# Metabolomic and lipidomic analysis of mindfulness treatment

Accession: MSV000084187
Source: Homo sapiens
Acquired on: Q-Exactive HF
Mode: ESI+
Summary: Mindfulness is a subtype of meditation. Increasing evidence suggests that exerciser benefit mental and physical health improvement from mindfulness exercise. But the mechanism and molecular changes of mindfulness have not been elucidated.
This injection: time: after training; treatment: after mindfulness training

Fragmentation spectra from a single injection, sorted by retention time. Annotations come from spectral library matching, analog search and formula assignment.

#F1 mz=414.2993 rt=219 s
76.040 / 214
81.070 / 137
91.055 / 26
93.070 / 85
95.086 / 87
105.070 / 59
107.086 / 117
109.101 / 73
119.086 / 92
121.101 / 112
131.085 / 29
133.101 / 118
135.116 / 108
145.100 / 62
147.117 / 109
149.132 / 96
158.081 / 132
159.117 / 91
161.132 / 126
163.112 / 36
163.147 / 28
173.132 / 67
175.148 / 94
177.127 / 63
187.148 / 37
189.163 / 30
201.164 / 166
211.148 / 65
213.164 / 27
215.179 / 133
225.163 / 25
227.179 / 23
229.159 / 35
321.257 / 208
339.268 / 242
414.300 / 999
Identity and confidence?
Ion formula C26H40NO3+; adduct and structure open. Likely class: Steroids and steroid derivatives. Estimated probability 1.00.
Assigned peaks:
  76.040 C2H6NO2+
  81.070 C6H9+
  91.055 C7H7+
  93.070 C7H9+
  95.086 C7H11+
  105.070 C8H9+
  107.086 C8H11+
  109.101 C8H13+
  119.086 C9H11+
  121.101 C9H13+
  131.085 C10H11+
  133.101 C10H13+
  135.116 C10H15+
  145.100 C11H13+
  147.117 C11H15+
  149.132 C11H17+
  158.081 C7H12NO3+
  159.117 C12H15+
  161.132 C12H17+
  163.112 C11H15O+
  163.147 C12H19+
  173.132 C13H17+
  175.148 C13H19+
  177.127 C12H17O+
  187.148 C14H19+
  189.163 C14H21+
  201.164 C15H21+
  211.148 C16H19+
  213.164 C16H21+
  215.179 C16H23+ (C10H17NO3 lost)
  227.179 C17H23+ (C9H17NO3 lost)
  229.159 C16H21O+ (C10H19NO2 lost)
  321.257 C24H33+ (C2H7NO3 lost)
  339.268 C24H35O+ (C2H5NO2 lost)
  414.300 C26H40NO3+ (precursor)

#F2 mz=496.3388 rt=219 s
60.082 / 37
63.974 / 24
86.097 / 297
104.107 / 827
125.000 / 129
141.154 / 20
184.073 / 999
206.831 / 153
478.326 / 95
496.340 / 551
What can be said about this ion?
[M+H]+ of LPC 16:0, C24H50NO7P (rule-based lipid annotation).
Assigned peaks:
  86.097 C5H12N+
  104.107 C5H14NO+
  125.000 C2H6O4P+
  184.073 C5H15NO4P+
  496.340 C24H51NO7P+ (precursor)

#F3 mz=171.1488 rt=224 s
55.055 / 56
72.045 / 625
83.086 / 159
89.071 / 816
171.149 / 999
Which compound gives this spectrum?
C9H19N2O+; most likely C9H18N2O as [M+H]+. No structure assigned. Estimated probability 0.91.
Structure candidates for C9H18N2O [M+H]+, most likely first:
  3-Cyclohexyl-1,1-dimethylurea, CN(C)C(=O)NC1CCCCC1, p=0.28
  something else, p=0.72
Assigned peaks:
  55.055 C4H7+ (C5H12N2O lost)
  72.045 C3H6NO+ (C6H13N lost)
  83.086 C6H11+ (C3H8N2O lost)
  89.071 C3H9N2O+ (C6H10 lost)
  171.149 C9H19N2O+ (precursor)

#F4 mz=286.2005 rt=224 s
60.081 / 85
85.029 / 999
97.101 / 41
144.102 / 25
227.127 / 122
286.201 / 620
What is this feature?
Ion formula C15H28NO4+; adduct and structure open. Likely class: Fatty Acyls. Estimated probability 1.00.
Assigned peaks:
  60.081 C3H10N+
  85.029 C4H5O2+
  97.101 C7H13+ (C8H15NO4 lost)
  227.127 C12H19O4+ (C3H9N lost)
  286.201 C15H28NO4+ (precursor)

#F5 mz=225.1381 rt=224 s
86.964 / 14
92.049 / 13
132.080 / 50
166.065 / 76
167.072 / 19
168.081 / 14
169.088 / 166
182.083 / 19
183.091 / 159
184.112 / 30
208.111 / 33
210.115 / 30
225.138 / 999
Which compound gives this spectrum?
C15H17N2+; most likely C15H16N2 as [M+H]+. No structure assigned. Estimated probability 0.88.
Assigned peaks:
  92.049 C6H6N+ (C9H11N lost)
  132.080 C9H10N+ (C6H7N lost)
  166.065 C12H8N+ (C3H9N lost)
  168.081 C12H10N+ (C3H7N lost)
  169.088 C12H11N+•
  182.083 C12H10N2+•
  183.091 C12H11N2+ (C3H6 lost)
  184.112 C13H14N+ (C2H3N lost)
  208.111 C15H14N+ (NH3 lost)
  210.115 C14H14N2+•
  225.138 C15H17N2+ (precursor)

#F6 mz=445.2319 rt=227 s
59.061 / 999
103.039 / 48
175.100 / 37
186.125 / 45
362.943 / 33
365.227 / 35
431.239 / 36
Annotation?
No annotation.

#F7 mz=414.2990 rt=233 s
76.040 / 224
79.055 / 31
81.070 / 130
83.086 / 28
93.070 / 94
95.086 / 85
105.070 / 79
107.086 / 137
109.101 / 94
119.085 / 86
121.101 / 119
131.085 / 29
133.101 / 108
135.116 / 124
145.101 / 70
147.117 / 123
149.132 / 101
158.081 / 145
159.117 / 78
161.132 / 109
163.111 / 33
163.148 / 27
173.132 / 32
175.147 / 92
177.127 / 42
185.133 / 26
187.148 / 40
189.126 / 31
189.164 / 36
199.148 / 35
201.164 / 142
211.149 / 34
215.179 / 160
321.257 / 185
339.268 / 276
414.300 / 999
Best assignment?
Ion formula C26H40NO3+; adduct and structure open. Likely class: Steroids and steroid derivatives. Estimated probability 1.00.
Assigned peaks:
  76.040 C2H6NO2+
  79.055 C6H7+
  81.070 C6H9+
  83.086 C6H11+
  93.070 C7H9+
  95.086 C7H11+
  105.070 C8H9+
  107.086 C8H11+
  109.101 C8H13+
  119.085 C9H11+
  121.101 C9H13+
  131.085 C10H11+
  133.101 C10H13+
  135.116 C10H15+
  145.101 C11H13+
  147.117 C11H15+
  149.132 C11H17+
  158.081 C7H12NO3+
  159.117 C12H15+
  161.132 C12H17+
  163.111 C11H15O+
  163.148 C12H19+
  173.132 C13H17+
  175.147 C13H19+
  177.127 C12H17O+
  185.133 C14H17+
  187.148 C14H19+
  189.164 C14H21+
  199.148 C15H19+
  201.164 C15H21+
  215.179 C16H23+ (C10H17NO3 lost)
  321.257 C24H33+ (C2H7NO3 lost)
  339.268 C24H35O+ (C2H5NO2 lost)
  414.300 C26H40NO3+ (precursor)

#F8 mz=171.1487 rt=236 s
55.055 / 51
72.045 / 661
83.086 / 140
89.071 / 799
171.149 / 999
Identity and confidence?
C9H19N2O+; most likely C9H18N2O as [M+H]+. No structure assigned. Estimated probability 0.91.
Structure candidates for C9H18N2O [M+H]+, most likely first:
  3-Cyclohexyl-1,1-dimethylurea, CN(C)C(=O)NC1CCCCC1, p=0.28
  something else, p=0.72
Assigned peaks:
  55.055 C4H7+ (C5H12N2O lost)
  72.045 C3H6NO+ (C6H13N lost)
  83.086 C6H11+ (C3H8N2O lost)
  89.071 C3H9N2O+ (C6H10 lost)
  171.149 C9H19N2O+ (precursor)

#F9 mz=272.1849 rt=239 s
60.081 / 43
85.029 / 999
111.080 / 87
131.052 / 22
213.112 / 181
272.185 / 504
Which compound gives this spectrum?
Lipid: CAR 7:1 (C14H25NO4, [M+H]+).
Assigned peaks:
  60.081 C3H10N+
  85.029 C4H5O2+ (C10H21NO2 lost)
  111.080 C7H11O+ (C7H15NO3 lost)
  213.112 C11H17O4+ (C3H9N lost)
  272.185 C14H26NO4+ (precursor)

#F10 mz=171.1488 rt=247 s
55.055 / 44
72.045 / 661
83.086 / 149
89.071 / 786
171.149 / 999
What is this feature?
C9H19N2O+; most likely C9H18N2O as [M+H]+. No structure assigned. Estimated probability 0.91.
Structure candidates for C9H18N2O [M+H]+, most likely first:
  3-Cyclohexyl-1,1-dimethylurea, CN(C)C(=O)NC1CCCCC1, p=0.28
  something else, p=0.72
Assigned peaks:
  55.055 C4H7+ (C5H12N2O lost)
  72.045 C3H6NO+ (C6H13N lost)
  83.086 C6H11+ (C3H8N2O lost)
  89.071 C3H9N2O+ (C6H10 lost)
  171.149 C9H19N2O+ (precursor)

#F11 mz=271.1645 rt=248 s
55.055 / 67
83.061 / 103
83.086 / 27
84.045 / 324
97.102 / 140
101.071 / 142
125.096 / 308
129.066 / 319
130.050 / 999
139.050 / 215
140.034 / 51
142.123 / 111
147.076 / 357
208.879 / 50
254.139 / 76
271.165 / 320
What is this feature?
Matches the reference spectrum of FA 8:1 amide of glutamine: C13H22N2O4, ion [M+H]+. Compound class: N-acyl amide.
Assigned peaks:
  55.055 C4H7+
  83.061 C4H7N2+ (C9H16O4 lost)
  83.086 C6H11+ (C7H12N2O4 lost)
  84.045 C4H6NO+ (C9H17NO3 lost)
  97.102 C7H13+ (C6H10N2O4 lost)
  101.071 C4H9N2O+ (C9H14O3 lost)
  125.096 C8H13O+ (C5H10N2O3 lost)
  129.066 C5H9N2O2+ (C8H14O2 lost)
  130.050 C5H8NO3+ (C8H15NO lost)
  142.123 C8H16NO+ (C5H7NO3 lost)
  147.076 C5H11N2O3+ (C8H12O lost)
  254.139 C13H20NO4+ (NH3 lost)
  271.165 C13H23N2O4+ (precursor)

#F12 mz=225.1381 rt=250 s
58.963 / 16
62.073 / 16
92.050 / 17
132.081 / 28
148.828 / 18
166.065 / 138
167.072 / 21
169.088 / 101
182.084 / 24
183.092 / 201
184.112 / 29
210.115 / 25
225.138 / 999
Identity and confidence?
C15H17N2+; most likely C15H16N2 as [M+H]+. No structure assigned. Estimated probability 0.88.
Assigned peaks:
  92.050 C6H6N+ (C9H11N lost)
  132.081 C9H10N+ (C6H7N lost)
  166.065 C12H8N+ (C3H9N lost)
  167.072 C12H9N+•
  169.088 C12H11N+•
  182.084 C12H10N2+•
  183.092 C12H11N2+ (C3H6 lost)
  184.112 C13H14N+ (C2H3N lost)
  210.115 C14H14N2+•
  225.138 C15H17N2+ (precursor)

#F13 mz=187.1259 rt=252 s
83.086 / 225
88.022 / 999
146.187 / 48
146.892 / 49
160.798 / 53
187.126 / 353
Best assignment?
C9H19N2S+; most likely C9H18N2S as [M+H]+. No structure assigned. Estimated probability 0.92.
Structure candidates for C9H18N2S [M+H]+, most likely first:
  3-cyclohexyl-1,1-dimethylthiourea, CN(C)C(=S)NC1CCCCC1, p=0.23
  3-butyl-2,3,6,7-tetrahydro-1,4-thiazepin-5-amine, CCCCC1CSCCC(N)=N1, p=0.04
  something else, p=0.73
Assigned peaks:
  83.086 C6H11+ (C3H8N2S lost)
  88.022 C3H6NS+ (C6H13N lost)
  187.126 C9H19N2S+ (precursor)

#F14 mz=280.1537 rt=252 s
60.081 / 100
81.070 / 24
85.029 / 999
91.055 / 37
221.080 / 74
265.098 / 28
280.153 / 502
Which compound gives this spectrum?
Ion formula C15H22NO4+; adduct and structure open. Likely class: Fatty Acyls. Estimated probability 1.00.
Assigned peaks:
  60.081 C3H10N+
  85.029 C4H5O2+ (C11H17NO2 lost)
  221.080 C12H13O4+ (C3H9N lost)
  280.153 C15H22NO4+ (precursor)

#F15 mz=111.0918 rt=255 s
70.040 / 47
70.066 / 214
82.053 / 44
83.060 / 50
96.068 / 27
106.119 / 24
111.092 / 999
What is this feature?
Ion formula C6H11N2+; adduct and structure open. Estimated probability 1.00.
Assigned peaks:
  70.066 C4H8N+ (C2H3N lost)
  83.060 C4H7N2+ (C2H4 lost)
  111.092 C6H11N2+ (precursor)

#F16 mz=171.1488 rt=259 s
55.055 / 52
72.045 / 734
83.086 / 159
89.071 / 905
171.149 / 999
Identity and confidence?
C9H19N2O+; most likely C9H18N2O as [M+H]+. No structure assigned. Estimated probability 0.91.
Structure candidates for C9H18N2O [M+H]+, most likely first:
  3-Cyclohexyl-1,1-dimethylurea, CN(C)C(=O)NC1CCCCC1, p=0.28
  something else, p=0.72
Assigned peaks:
  55.055 C4H7+ (C5H12N2O lost)
  72.045 C3H6NO+ (C6H13N lost)
  83.086 C6H11+ (C3H8N2O lost)
  89.071 C3H9N2O+ (C6H10 lost)
  171.149 C9H19N2O+ (precursor)

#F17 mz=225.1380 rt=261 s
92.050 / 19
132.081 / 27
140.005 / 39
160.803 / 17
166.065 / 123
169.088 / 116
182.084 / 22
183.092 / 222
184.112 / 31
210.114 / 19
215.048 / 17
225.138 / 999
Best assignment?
C15H17N2+; most likely C15H16N2 as [M+H]+. No structure assigned. Estimated probability 0.87.
Assigned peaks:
  92.050 C6H6N+ (C9H11N lost)
  132.081 C9H10N+ (C6H7N lost)
  166.065 C12H8N+ (C3H9N lost)
  169.088 C12H11N+•
  182.084 C12H10N2+•
  183.092 C12H11N2+ (C3H6 lost)
  184.112 C13H14N+ (C2H3N lost)
  225.138 C15H17N2+ (precursor)

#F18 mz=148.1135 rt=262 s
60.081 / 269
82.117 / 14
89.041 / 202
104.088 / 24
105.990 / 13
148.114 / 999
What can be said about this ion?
No confident match or formula.
